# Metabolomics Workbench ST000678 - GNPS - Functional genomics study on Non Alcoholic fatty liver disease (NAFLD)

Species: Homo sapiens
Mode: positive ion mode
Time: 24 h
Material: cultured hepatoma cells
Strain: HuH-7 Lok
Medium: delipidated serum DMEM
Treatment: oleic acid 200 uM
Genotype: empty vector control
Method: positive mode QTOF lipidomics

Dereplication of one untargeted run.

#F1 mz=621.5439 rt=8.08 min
strong (>30%): 339.289 [C21H39O3+] 603.535 [C39H71O4+ loss of H2O] 621.545 [C39H73O5+ precursor]
weak (<5%): 236.237 265.251 [C18H33O+] 529.495
Annotation?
Ion formula C39H73O5+; adduct and structure open. This ion alone may not settle the call. Confidence 0.95.

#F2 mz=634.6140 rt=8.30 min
strong (>30%): 250.252 [C17H32N+] 616.602 [C41H78NO2+ loss of H2O] 634.613 [C41H80NO3+ precursor]
medium (5-30%): 598.590 [C41H76NO+ loss of 2 H2O]
weak (<5%): 238.250 262.253 268.263 [C17H34NO+] 586.587 617.417
What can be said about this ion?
C41H80NO3+; most likely C41H79NO3 as [M+H]+. No structure assigned. Confidence 0.96.

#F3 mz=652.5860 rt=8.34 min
strong (>30%): 617.548 [C40H73O4+ loss of H2O + NH3] 652.585 [C40H78NO5+ precursor]
medium (5-30%): 327.287 [C20H39O3+] 339.288 [C21H39O3+] 353.305 [C22H41O3+] 365.302 [C23H41O3+] 635.558 [C40H75O5+ loss of NH3]
weak (<5%): 325.268 341.304 [C21H41O3+] 351.289 [C22H39O3+] 367.319 [C23H43O3+]
Annotation?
C40H78NO5+; most likely C40H74O5 as [M+NH4]+. No structure assigned. Likely class: Glycerolipids. Confidence 0.99.

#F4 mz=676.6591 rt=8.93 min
strong (>30%): 658.648 [C44H84NO2+ loss of H2O] 676.655 [C44H86NO3+ precursor]
medium (5-30%): 264.268 [C18H34N+] 292.299 [C20H38N+] 640.636 [C44H82NO+ loss of 2 H2O]
weak (<5%): 282.278
Best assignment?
Ion formula C44H86NO3+; adduct and structure open. Likely class: Sphingolipids. Confidence 0.99.

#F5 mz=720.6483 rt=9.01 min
strong (>30%): 685.610 [C45H81O4+ loss of H2O + NH3] 720.650 [C45H86NO5+ precursor]
medium (5-30%): 339.289 [C21H39O3+] 421.365 [C27H49O3+] 449.397 [C29H53O3+] 703.623 [C45H83O5+ loss of NH3]
weak (<5%): 311.259 313.275 337.279 365.298 367.321 393.336 395.346 423.380 447.380
What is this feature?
Head-group and chain ions give diacylglycerol: DG 18:1_24:2, C45H82O5, [M+NH4]+.

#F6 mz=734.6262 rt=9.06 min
strong (>30%): 734.625 [C45H84NO6+ precursor]
medium (5-30%): 409.331 [C25H45O4+] 435.343 465.392 [C29H53O4+] 629.548 [C41H73O4+ loss of C4H11NO2] 717.595
weak (<5%): 184.073 437.359 461.365 463.378 [C29H51O4+] 493.430 517.427 [C33H57O4+] 549.484 [C35H65O4+ loss of C10H19NO2] 575.504 [C37H67O4+ loss of C8H17NO2] 601.512 674.630 674.661 699.601
Which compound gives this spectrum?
[M+NH4]+ of TG 42:3, C45H80O6 (rule-based lipid annotation).

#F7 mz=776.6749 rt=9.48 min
strong (>30%): 477.395 [C30H53O4+] 494.492 [C32H64NO2+] 505.426 [C32H57O4+] 522.524 [C34H68NO2+] 540.534 [C34H70NO3+] 758.738
medium (5-30%): 479.406 [C30H55O4+] 491.406 [C31H55O4+] 507.442 [C32H59O4+] 512.503 [C32H66NO3+] 519.445 520.517 533.452 545.451 547.474 561.490 [C36H65O4+] 575.507 759.657
Best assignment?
Ion formula C48H90NO6+; adduct and structure open. Likely class: Glycerolipids. Confidence 0.97.

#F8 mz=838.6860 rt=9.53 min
strong (>30%): 493.427 551.505 565.484
medium (5-30%): 521.262 523.469 [C33H63O4+] 537.455 547.477 567.445 [C33H61NO6+•] 569.455 [C37H61O4+] 579.531 [C37H71O4+] 595.477 761.502 773.535 773.558 791.558 821.665 [C53H89O6+ loss of NH3] 821.707
weak (<5%): 517.420
What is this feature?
Ion formula C53H92NO6+; adduct and structure open. Likely class: Glycerolipids. Confidence 0.98.

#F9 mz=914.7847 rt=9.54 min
strong (>30%): 914.774 [C57H104NO7+ precursor]
medium (5-30%): 591.498 [C37H67O5+] 615.501 [C39H67O5+] 627.539 897.757 [C57H101O7+ loss of NH3]
weak (<5%): 339.289 [C21H39O3+] 573.479 575.504 [C37H67O4+] 577.525 589.481 [C37H65O5+] 599.508 601.522 603.536 [C39H71O4+] 617.514 [C39H69O5+] 629.552 [C41H73O4+] 641.513 [C41H69O5+] 643.522 879.743 [C57H99O6+ loss of H2O + NH3]
Best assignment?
Ion formula C57H104NO7+; adduct and structure open. Confidence 0.99.

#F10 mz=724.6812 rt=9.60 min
strong (>30%): 689.643 [C45H85O4+ loss of H2O + NH3] 724.677 [C45H90NO5+ precursor]
medium (5-30%): 313.272 [C19H37O3+] 339.291 [C24H37N+•] 425.396 [C27H53O3+] 451.415 [C29H55O3+] 707.656 [C45H87O5+ loss of NH3]
weak (<5%): 664.455
Best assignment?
Fragments are those of a diacylglycerol. Mass fits DG 42:1, C45H86O5, as [M+NH4]+.

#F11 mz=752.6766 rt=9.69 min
strong (>30%): 752.673 [C46H90NO6+ precursor]
medium (5-30%): 453.402 467.411 [C29H55O4+] 479.408 [C30H55O4+] 481.424 [C30H57O4+] 493.422 [C31H57O4+] 507.437 [C32H59O4+] 509.455 [C32H61O4+] 521.455 [C33H61O4+] 535.470 [C34H63O4+] 549.483 [C35H65O4+]
weak (<5%): 465.387 495.441 [C31H59O4+] 537.489 [C34H65O4+] 563.502 [C36H67O4+ loss of C10H23NO2] 577.517 [C37H69O4+ loss of C9H21NO2] 717.656 750.293
What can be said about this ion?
[M+NH4]+ of TG 43:1, C46H86O6 (rule-based lipid annotation).

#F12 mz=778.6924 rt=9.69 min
strong (>30%): 507.440 [C32H59O4+] 778.690 [C48H92NO6+ precursor]
medium (5-30%): 479.409 [C30H55O4+] 493.423 [C31H57O4+] 519.436 521.454 [C33H61O4+] 533.453 [C34H61O4+] 535.472 [C34H63O4+] 547.469 [C35H63O4+] 561.486 [C36H65O4+] 575.501 [C37H67O4+] 743.615
weak (<5%): 473.330 481.421 522.523 [C34H68NO2+] 563.502 [C36H67O4+] 603.536 [C39H71O4+ loss of C9H21NO2] 761.662 [C48H89O6+ loss of NH3]
Identity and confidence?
[M+NH4]+ of TG 45:2, C48H88O6 (rule-based lipid annotation).

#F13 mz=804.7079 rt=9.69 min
strong (>30%): 804.712 [C50H94NO6+ precursor]
medium (5-30%): 507.442 [C32H59O4+] 519.437 [C33H59O4+] 522.524 [C34H68NO2+] 533.452 561.487 [C36H65O4+] 573.490 786.762
weak (<5%): 413.269 [C26H37O4+] 414.269 505.422 [C32H57O4+] 535.467 540.543 545.448 547.472 [C35H63O4+] 563.498 575.504 [C37H67O4+] 787.673
Best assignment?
The ion is best explained as C50H94NO6+.

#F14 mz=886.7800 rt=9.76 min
strong (>30%): 575.501 [C37H67O4+] 603.535 [C39H71O4+] 869.723
medium (5-30%): 88.113 339.289 [C21H39O3+] 573.484 [C37H65O4+] 577.517 [C37H69O4+] 587.470 601.518 [C39H69O4+] 851.708
weak (<5%): 231.175 311.259 569.468 599.505 613.492 615.499 [C39H67O5+] 627.528
What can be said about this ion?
Ion formula C56H104NO6+; adduct and structure open. Likely class: Glycerolipids. Confidence 0.98.

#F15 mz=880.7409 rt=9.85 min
strong (>30%): 880.731 [C56H98NO6+ precursor]
medium (5-30%): 535.471 [C34H63O4+] 798.664 863.697
weak (<5%): 197.080 [C10H13O4+] 237.111 [C13H17O4+] 311.240 533.464 579.500 579.532 581.456 [C38H61O4+] 593.522 609.489 [C40H65O4+] 611.505 [C40H67O4+] 621.486 [C41H65O4+] 649.516 [C43H69O4+] 797.653 822.655 [C52H88NO6+ loss of C4H10]
What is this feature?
Precursor ion composition C56H98NO6+; no structure assigned.

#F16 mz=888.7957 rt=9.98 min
strong (>30%): 577.516 [C37H69O4+]
medium (5-30%): 88.113 339.290 [C21H39O3+] 575.502 [C37H67O4+] 589.483 [C37H65O5+] 603.532 [C39H71O4+] 605.550 [C39H73O4+] 615.496 853.729 871.734
weak (<5%): 259.206 313.270 549.479 601.516 617.504 885.853
Best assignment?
Ion formula C56H106NO6+; adduct and structure open. Confidence 0.91.

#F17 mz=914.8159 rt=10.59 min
strong (>30%): 914.816 [C58H108NO6+ precursor]
medium (5-30%): 577.519 [C37H69O4+] 589.517 [C38H69O4+] 591.534 [C38H71O4+] 603.534 [C39H71O4+] 615.535 [C40H71O4+] 627.535 [C41H71O4+] 629.550 [C41H73O4+] 641.550 [C42H73O4+] 897.789 [C58H105O6+ loss of NH3]
weak (<5%): 289.251 [C20H33O+] 339.288 [C21H39O3+] 563.501 [C36H67O4+] 601.517 [C39H69O4+] 617.547 [C40H73O4+] 655.571 879.783 [C58H103O5+ loss of H2O + NH3] 896.877
Annotation?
triacylglycerol; TG 55:4; C58H104O6; [M+NH4]+.

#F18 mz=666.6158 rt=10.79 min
strong (>30%): 369.350 [C27H45+] 666.619 [C45H80NO2+ precursor]
medium (5-30%): 367.337 [C27H43+] 649.592 [C45H77O2+ loss of NH3]
weak (<5%): 259.245
Identity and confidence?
Lipid: CE 18:2 (C45H76O2, [M+NH4]+). Double-bond position and branching are not determined.

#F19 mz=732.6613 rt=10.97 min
strong (>30%): 369.352 [C27H45+]
medium (5-30%): 184.073 383.371 715.639 [C50H83O2+ loss of NH3] 732.659 [C50H86NO2+ precursor]
weak (<5%): 161.135 165.165 175.148 243.212 301.288
Which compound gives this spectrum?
Lipid: CE 23:4 (C50H82O2, [M+NH4]+).

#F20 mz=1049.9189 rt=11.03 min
strong (>30%): 964.834 [C62H110NO6+ loss of C5H11N] 1049.905
medium (5-30%): 989.835
weak (<5%): 989.778 991.848
Best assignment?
Ion formula C67H121N2O6+; adduct and structure open. This ion alone may not settle the call. Confidence 0.93.

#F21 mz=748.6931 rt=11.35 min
strong (>30%): 369.352 [C27H45+] 748.697 [C51H90NO2+ precursor]
medium (5-30%): 731.668 [C51H87O2+ loss of NH3]
weak (<5%): 363.321 367.336
What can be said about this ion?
[M+NH4]+ of CE 24:3, C51H86O2 (rule-based lipid annotation).

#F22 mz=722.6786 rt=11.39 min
strong (>30%): 369.350 [C27H45+] 722.679 [C49H88NO2+ precursor]
weak (<5%): 705.486
Annotation?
[M+NH4]+ of CE 22:2, C49H84O2 (rule-based lipid annotation).

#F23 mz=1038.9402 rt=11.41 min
strong (>30%): 1038.942 [C67H124NO6+ precursor]
medium (5-30%): 655.567 [C43H75O4+] 687.628 [C45H83O4+] 715.658 [C47H87O4+] 739.660 [C49H87O4+] 1021.915 [C67H121O6+ loss of NH3]
weak (<5%): 299.271 317.285 [C22H37O+] 339.290 [C21H39O3+] 627.534 [C41H71O4+] 629.550 [C41H73O4+] 683.598 [C45H79O4+] 711.629 [C47H83O4+] 713.645 [C47H85O4+] 741.672 [C49H89O4+] 765.670 [C51H89O4+] 767.689 [C51H91O4+] 1003.909 [C67H119O5+ loss of H2O + NH3]
Identity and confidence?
C67H124NO6+; most likely C67H120O6 as [M+NH4]+. No structure assigned. Confidence 0.92.
